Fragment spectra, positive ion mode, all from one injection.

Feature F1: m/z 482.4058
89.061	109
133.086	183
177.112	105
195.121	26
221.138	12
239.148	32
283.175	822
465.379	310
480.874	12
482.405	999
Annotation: Main product ions: 465.379 C25H53O7+, 283.175 C12H27O7+. C25H56NO7+; most likely C25H52O7 as [M+NH4]+. No structure assigned. (p = 0.94). Eluted at 2.0 min.
Possible structures for C25H52O7 [M+NH4]+ (probability): CCCCCCCCCCCCCOCCOCCOCCOCCOCCOCCO, p=22%; CCCCCCCCCCCC(C)OCCOCCOCCOCCOCCOCCO (in silico), p=10%; other, p=68%

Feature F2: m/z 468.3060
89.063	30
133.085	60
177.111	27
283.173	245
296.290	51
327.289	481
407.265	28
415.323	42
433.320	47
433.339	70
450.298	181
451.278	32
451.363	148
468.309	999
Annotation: Peaks explained: 450.298 C22H45NO6P+, 327.289 C20H39O3+, 177.111 C8H17O4+, 133.085 C6H13O3+. Lipid: LPE 17:0 (C22H46NO7P, [M+H]+). Eluted at 2.1 min.

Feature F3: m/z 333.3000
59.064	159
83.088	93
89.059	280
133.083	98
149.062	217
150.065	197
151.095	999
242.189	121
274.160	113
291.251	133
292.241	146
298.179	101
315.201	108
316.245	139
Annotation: Ion formula C19H41O4+; adduct and structure open. This ion alone may not settle the call. (p = 0.93). Eluted at 2.2 min.

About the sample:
Run type: pooled QC
Method: positive mode QTOF lipidomics
Study: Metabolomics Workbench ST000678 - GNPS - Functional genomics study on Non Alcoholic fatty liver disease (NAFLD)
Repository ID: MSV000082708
